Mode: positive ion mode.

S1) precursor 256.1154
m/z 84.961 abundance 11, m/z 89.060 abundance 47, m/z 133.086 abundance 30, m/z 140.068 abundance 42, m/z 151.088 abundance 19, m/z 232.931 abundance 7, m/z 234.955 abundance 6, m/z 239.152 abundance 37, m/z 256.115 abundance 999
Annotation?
Ion formula C10H19NNaO5+; adduct and structure open. Another ion of the same compound would help confirm this. Elutes at 1.3 min.
Fragment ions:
- 256.115 C10H19NNaO5+ (precursor)
- 140.068 C5H11NNaO2+
- 133.086 C6H13O3+
- 89.060 C4H9O2+

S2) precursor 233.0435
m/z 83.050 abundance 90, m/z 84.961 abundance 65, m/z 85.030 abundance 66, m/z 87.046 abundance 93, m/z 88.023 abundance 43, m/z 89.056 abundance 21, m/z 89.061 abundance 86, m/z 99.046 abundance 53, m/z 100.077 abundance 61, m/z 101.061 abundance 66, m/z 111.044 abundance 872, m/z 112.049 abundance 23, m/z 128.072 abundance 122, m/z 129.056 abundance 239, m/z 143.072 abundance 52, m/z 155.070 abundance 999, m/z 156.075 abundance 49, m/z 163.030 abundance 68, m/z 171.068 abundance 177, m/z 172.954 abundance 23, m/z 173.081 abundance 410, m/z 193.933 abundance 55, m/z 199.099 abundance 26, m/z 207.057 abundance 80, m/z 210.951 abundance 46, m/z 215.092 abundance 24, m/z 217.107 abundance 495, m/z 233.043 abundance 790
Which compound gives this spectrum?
Ion formula C8H10KN4O2+; adduct and structure open. Another ion of the same compound would help confirm this. Elutes at 0.7 min.
Fragment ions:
- 233.043 C8H10KN4O2+ (precursor)
- 111.044 C6H7O2+
- 83.050 C5H7O+

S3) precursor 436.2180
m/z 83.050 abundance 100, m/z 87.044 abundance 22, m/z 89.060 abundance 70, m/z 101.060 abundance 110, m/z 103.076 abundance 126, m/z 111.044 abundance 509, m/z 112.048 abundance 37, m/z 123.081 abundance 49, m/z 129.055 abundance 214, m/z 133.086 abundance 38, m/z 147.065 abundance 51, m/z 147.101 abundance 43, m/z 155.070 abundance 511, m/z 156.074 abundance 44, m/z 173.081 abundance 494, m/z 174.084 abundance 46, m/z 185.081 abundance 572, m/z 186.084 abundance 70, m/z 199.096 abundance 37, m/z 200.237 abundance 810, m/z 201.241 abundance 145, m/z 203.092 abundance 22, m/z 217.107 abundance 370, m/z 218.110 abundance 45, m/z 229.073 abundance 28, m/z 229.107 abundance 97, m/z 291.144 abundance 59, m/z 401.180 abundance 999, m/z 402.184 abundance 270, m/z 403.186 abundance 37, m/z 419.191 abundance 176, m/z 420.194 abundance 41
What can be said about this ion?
Ion formula C19H34NO10+; adduct and structure open. Elutes at 3.5 min.
Fragment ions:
- 419.191 C19H31O10+ (loss of NH3)
- 401.180 C19H29O9+ (loss of H2O + NH3)
- 291.144 C13H23O7+
- 229.107 C11H17O5+
- 217.107 C10H17O5+
- 200.237 C13H30N+
- 185.081 C9H13O4+
- 173.081 C8H13O4+
- 147.101 C7H15O3+
- 147.065 C6H11O4+
- 129.055 C6H9O3+
- 123.081 C8H11O+
- 111.044 C6H7O2+
- 103.076 C5H11O2+
- 101.060 C5H9O2+
- 89.060 C4H9O2+
- 83.050 C5H7O+

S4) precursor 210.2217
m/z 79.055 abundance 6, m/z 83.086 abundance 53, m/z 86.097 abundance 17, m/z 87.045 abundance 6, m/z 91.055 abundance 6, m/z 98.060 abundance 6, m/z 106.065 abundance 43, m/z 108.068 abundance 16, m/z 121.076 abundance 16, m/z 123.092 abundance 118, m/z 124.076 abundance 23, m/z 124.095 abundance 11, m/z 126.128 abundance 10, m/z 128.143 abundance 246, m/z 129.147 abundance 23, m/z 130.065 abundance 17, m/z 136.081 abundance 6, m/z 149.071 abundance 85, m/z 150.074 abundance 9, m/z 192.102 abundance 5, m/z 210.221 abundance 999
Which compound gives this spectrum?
Ion formula C14H28N+; adduct and structure open. Elutes at 2.4 min.
Structure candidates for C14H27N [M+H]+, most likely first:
- N-cyclohexyl-N-ethylcyclohexanamine, CCN(C1CCCCC1)C1CCCCC1, p=13%
- none of these, p=87%
Fragment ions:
- 210.221 C14H28N+ (precursor)
- 128.143 C8H18N+ (loss of C6H10)
- 126.128 C8H16N+ (loss of C6H12)
- 86.097 C5H12N+
- 83.086 C6H11+

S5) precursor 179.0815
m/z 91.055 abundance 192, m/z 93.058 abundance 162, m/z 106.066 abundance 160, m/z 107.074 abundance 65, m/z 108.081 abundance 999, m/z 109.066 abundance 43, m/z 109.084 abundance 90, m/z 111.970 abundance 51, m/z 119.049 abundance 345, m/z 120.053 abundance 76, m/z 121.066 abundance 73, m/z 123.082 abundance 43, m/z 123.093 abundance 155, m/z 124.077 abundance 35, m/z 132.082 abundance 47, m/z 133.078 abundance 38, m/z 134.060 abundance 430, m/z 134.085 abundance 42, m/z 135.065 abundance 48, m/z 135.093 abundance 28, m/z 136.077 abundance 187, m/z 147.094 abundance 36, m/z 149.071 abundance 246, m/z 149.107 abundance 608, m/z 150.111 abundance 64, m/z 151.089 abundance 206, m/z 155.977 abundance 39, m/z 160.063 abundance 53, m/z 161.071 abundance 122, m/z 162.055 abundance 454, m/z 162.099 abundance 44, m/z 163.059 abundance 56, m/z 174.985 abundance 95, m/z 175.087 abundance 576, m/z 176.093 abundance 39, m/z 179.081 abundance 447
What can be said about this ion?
Ion formula C9H11N2O2+; adduct and structure open. Elutes at 1.9 min.
Fragment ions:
- 179.081 C9H11N2O2+ (precursor)
- 162.055 C9H8NO2+ (loss of NH3)
- 161.071 C9H9N2O+ (loss of H2O)
- 149.071 C8H9N2O+ (loss of CH2O)
- 134.060 C8H8NO+ (loss of CH3NO)
- 119.049 C8H7O+ (loss of CH4N2O)
- 108.081 C7H10N+ (loss of C2HNO2)
- 106.066 C7H8N+ (loss of C2H3NO2)
- 93.058 C6H7N+•
- 91.055 C7H7+ (loss of C2H4N2O2)

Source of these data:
Organism or sample type: Homo sapiens
Acquired on: Q Exactive
Preparation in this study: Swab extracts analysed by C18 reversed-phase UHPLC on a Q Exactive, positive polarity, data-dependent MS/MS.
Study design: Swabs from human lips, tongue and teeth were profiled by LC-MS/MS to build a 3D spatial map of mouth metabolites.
Material: mouth swab
Method: C18 RP-UHPLC, Q Exactive, positive mode
Dataset: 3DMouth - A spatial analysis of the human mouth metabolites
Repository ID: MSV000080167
